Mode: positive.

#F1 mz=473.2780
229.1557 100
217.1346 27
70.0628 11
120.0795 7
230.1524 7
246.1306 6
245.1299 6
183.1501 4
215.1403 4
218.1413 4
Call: Ion C25H37N4O5+, likely [M+H]+ of C25H36N4O5; structure open. Class: Polypeptides. It comes off at 163 s.
Ranked candidates for C25H36N4O5 [M+H]+: CCC(C)C(NC(=O)C1CCCN1C(=O)C(Cc1ccccc1)NC(=O)C1CCCN1)C(=O)O (in silico): 9%; CC(C)CC(NC(=O)C1CCCN1C(=O)C(Cc1ccccc1)NC(=O)C1CCCN1)C(=O)O (in silico): 6%; none of these: 85%
Peak assignments: 246.1306 = C11H20NO5+; 229.1557 = C11H21N2O3+; 217.1346 = C13H17N2O+; 215.1403 = C10H19N2O3+; 183.1501 = C10H19N2O+; 120.0795 = C8H10N+

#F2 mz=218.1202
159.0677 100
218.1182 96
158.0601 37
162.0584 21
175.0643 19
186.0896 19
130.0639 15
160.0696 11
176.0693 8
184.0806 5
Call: Ion C13H16NO2+, likely [M+H]+ of C13H15NO2; structure open. Class: Quinolines and derivatives. It comes off at 176 s.
Ranked candidates for C13H15NO2 [M+H]+: 2-butyl-1-hydroxyquinolin-4-one, CCCCc1cc(=O)c2ccccc2n1O: 15%; CC(C)Cc1cc(=O)c2ccccc2n1O (in silico): 6%; none of these: 79%
Peak assignments: 218.1182 = C13H16NO2+ precursor; 186.0896 = C12H12NO+ loss of CH4O; 158.0601 = C10H8NO+ loss of C3H8O; 130.0639 = C9H8N+ loss of C4H8O2

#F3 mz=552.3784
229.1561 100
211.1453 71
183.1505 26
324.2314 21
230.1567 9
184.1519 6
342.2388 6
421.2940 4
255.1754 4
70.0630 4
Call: Ion C28H50N5O6+, likely [M+H]+ of C28H49N5O6; structure open. It comes off at 178 s.
Ranked candidates for C28H49N5O6 [M+H]+: CC(C)CC(N)C(=O)N1CCCC1C(=O)NC(CC(C)C)C(=O)N1CCCC1C(=O)NC(CC(C)C)C(=O)O: 33%; CCC(C)C(N)C(=O)N1CCCC1C(=O)NC(C(=O)N1CCCC1C(=O)NC(C(=O)O)C(C)CC)C(C)CC (in silico): 10%; none of these: 57%
Peak assignments: 324.2314 = C17H30N3O3+; 211.1453 = C11H19N2O2+; 183.1505 = C10H19N2O+

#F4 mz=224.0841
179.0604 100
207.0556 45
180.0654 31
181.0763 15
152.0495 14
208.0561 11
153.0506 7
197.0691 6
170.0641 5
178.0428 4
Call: Ion C13H10N3O+, likely [M+H]+ of C13H9N3O; structure open. It comes off at 184 s.
Ranked candidates for C13H9N3O [M+H]+: phenazine-1-carboxamide, NC(=O)c1cccc2nc3ccccc3nc12: 45%; none of these: 55%
Peak assignments: 207.0556 = C13H7N2O+ loss of NH3; 197.0691 = C12H9N2O+ loss of HCN; 181.0763 = C12H9N2+ loss of HNCO; 179.0604 = C12H7N2+ loss of CH3NO; 152.0495 = C11H6N+ loss of C2H4N2O

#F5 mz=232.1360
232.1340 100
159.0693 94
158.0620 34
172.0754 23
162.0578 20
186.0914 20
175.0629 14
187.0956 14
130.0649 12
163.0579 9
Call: Ion C14H18NO2+, likely [M+H]+ of C14H17NO2; structure open. Class: Quinolines and derivatives. It comes off at 199 s.
Ranked candidates for C14H17NO2 [M+H]+: 1-hydroxy-2-pentylquinolin-4-one, CCCCCc1cc(=O)c2ccccc2n1O: 50%; none of these: 50%
Peak assignments: 232.1340 = C14H18NO2+ precursor; 186.0914 = C12H12NO+ loss of C2H6O; 172.0754 = C11H10NO+ loss of C3H8O; 130.0649 = C9H8N+

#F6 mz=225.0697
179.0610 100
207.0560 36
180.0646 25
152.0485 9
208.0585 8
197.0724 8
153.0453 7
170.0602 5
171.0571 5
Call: C13H8N2O2, seen as [M+H]+; assigned to phenazine-1-carboxylic acid, O=C(O)c1cccc2nc3ccccc3nc12. Class: Diazanaphthalenes. It comes off at 203 s.
Ranked candidates for C13H8N2O2 [M+H]+: phenazine-1-carboxylic acid, O=C(O)c1cccc2nc3ccccc3nc12: 100%; none of these: 0%
Peak assignments: 207.0560 = C13H7N2O+ loss of H2O; 197.0724 = C12H9N2O+ loss of CO; 179.0610 = C12H7N2+ loss of CH2O2; 171.0571 = C10H7N2O+ loss of C3H2O; 170.0602 = C11H8NO+ loss of C2HNO; 152.0485 = C11H6N+ loss of C2H3NO2

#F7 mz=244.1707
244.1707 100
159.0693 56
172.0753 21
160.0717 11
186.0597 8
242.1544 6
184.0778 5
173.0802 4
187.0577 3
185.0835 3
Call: Ion C16H22NO+, likely [M+H]+ of C16H21NO; structure open. Class: Quinolines and derivatives. It comes off at 230 s.
Peak assignments: 244.1707 = C16H22NO+ precursor; 172.0753 = C11H10NO+ loss of C5H12

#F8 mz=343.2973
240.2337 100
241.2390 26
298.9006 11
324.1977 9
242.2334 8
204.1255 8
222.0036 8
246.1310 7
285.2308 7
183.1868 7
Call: Composition C19H39N2O3+; not identified further. It comes off at 233 s.
Peak assignments: 240.2337 = C15H30NO+; 183.1868 = C11H23N2+

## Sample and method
Source: Pseudomonas aeruginosa
Instrument: microTOF LC
Preparation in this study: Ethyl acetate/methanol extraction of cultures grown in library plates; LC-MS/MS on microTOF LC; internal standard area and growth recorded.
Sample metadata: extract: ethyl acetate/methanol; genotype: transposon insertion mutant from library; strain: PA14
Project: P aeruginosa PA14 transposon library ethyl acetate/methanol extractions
Tags: proteomics
